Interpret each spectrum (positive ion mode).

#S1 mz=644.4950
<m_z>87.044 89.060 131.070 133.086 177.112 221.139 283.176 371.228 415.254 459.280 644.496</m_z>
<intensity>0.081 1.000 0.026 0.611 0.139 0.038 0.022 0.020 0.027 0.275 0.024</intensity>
<label>"C4H7O2+" "C4H9O2+" "C6H11O3+" "C6H13O3+" "C8H17O4+" "C10H21O5+" "C12H27O7+" "C16H35O9+" "C18H39O10+" "C20H43O11+ (loss of C12H27N)" "precursor"</label>
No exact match. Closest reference: Polidocanol, CCCCCCCCCCCCOCCOCCOCCOCCOCCOCCOCCOCCOCCO ([M+NH4]+ 600.4681), shifted by +44.0262 (+C2H4O). That gives C32H66O11 ([M+NH4]+). The link is tentative. tR 13.7 min.

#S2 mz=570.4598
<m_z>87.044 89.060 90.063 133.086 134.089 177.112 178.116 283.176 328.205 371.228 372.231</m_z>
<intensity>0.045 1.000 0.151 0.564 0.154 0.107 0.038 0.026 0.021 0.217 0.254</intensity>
<label>"C4H7O2+" "C4H9O2+" "" "C6H13O3+" "" "C8H17O4+" "" "" "" "C16H35O9+ (loss of C13H29N)" ""</label>
C29H64NO9+; most likely C29H60O9 as [M+NH4]+. No structure assigned. Likely class: Organooxygen compounds. tR 13.7 min.
Ranked candidates for C29H60O9 [M+NH4]+: CCCCCCCCCCCC(C)OCCOCCOCCOCCOCCOCCOCCOCCO: 26% | CCCCCCCCCCCCCOCCOCCOCCOCCOCCOCCOCCOCCO: 14% | CCCCCCCCCCC(CC)OCCOCCOCCOCCOCCOCCOCCOCCO (in silico): 4% | CCCCCCC(CCCCCC)OCCOCCOCCOCCOCCOCCOCCOCCO (in silico): 3% | not listed: 53%

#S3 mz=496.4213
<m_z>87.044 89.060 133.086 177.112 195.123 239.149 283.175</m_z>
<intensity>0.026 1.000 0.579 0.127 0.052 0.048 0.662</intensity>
<label>"" "" "" "" "C8H19O5+" "C10H23O6+" "C12H27O7+"</label>
C26H58NO7+; most likely C26H54O7 as [M+NH4]+. No structure assigned. Likely class: Organooxygen compounds. tR 13.7 min.
Ranked candidates for C26H54O7 [M+NH4]+: 3,6,9,12,15,18-Hexaoxadotriacontan-1-ol, CCCCCCCCCCCCCCOCCOCCOCCOCCOCCOCCO: 30% | CCCCCCCCCCCCC(C)OCCOCCOCCOCCOCCOCCO (in silico): 7% | not listed: 63%

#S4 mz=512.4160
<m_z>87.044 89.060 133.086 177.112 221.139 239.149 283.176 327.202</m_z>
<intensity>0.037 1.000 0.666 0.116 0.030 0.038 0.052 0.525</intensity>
<label>"" "C4H9O2+" "C6H13O3+" "C8H17O4+" "" "" "C12H27O7+" "C14H31O8+ (loss of C12H27N)"</label>
C26H58NO8+; most likely C26H54O8 as [M+NH4]+. No structure assigned. Likely class: Organooxygen compounds. tR 13.7 min.
Ranked candidates for C26H54O8 [M+NH4]+: Dodecylheptaglycol, CCCCCCCCCCCCOCCOCCOCCOCCOCCOCCOCCO: 30% | CCCCCCCCCCC(C)OCCOCCOCCOCCOCCOCCOCCO (in silico): 5% | not listed: 65%

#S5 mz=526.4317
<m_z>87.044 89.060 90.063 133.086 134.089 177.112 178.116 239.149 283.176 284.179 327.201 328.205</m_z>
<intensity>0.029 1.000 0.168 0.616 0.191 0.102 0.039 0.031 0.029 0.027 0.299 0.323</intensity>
<label>"" "" "" "" "" "" "" "" "" "" "C14H31O8+ (loss of C13H29N)" ""</label>
C27H60NO8+; most likely C27H56O8 as [M+NH4]+. No structure assigned. Likely class: Organooxygen compounds. tR 13.7 min.
Ranked candidates for C27H56O8 [M+NH4]+: CCCCCCCCCCCCCOCCOCCOCCOCCOCCOCCOCCO: 18% | CCCCCCCCCCCC(C)OCCOCCOCCOCCOCCOCCOCCO (in silico): 6% | not listed: 76%

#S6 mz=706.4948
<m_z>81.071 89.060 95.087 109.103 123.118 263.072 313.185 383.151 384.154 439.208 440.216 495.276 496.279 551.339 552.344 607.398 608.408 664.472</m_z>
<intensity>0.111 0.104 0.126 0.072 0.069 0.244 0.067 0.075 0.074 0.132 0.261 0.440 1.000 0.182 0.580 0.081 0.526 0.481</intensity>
Unassigned. tR 13.8 min.

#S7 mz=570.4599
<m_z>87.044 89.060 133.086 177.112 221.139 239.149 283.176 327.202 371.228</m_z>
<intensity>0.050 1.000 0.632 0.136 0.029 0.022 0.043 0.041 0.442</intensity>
<label>"C4H7O2+" "C4H9O2+" "C6H13O3+" "C8H17O4+" "" "" "C12H27O7+" "C14H31O8+" "C16H35O9+ (loss of C13H29N)"</label>
C29H64NO9+; most likely C29H60O9 as [M+NH4]+. No structure assigned. Likely class: Organooxygen compounds. tR 13.8 min.
Ranked candidates for C29H60O9 [M+NH4]+: CCCCCCCCCCCC(C)OCCOCCOCCOCCOCCOCCOCCOCCO: 26% | CCCCCCCCCCCCCOCCOCCOCCOCCOCCOCCOCCOCCO: 14% | CCCCCCCCCCC(CC)OCCOCCOCCOCCOCCOCCOCCOCCO (in silico): 4% | CCCCCCC(CCCCCC)OCCOCCOCCOCCOCCOCCOCCOCCO (in silico): 3% | not listed: 53%

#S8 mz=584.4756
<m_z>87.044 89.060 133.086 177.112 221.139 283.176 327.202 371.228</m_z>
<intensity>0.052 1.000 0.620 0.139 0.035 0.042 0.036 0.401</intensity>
<label>"C4H7O2+" "C4H9O2+" "C6H13O3+" "C8H17O4+" "" "C12H27O7+" "" "C16H35O9+"</label>
C30H66NO9+; most likely C30H62O9 as [M+NH4]+. No structure assigned. Likely class: Organooxygen compounds. tR 13.8 min.
Ranked candidates for C30H62O9 [M+NH4]+: CCCCCCCCCCCCCCOCCOCCOCCOCCOCCOCCOCCOCCO: 56% | not listed: 44%

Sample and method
Sample origin: Streptomyces coelicolor
Acquired on: Orbitrap ID-X
Extract: butanol
Method: Orbitrap ID-X LC-MS/MS
Data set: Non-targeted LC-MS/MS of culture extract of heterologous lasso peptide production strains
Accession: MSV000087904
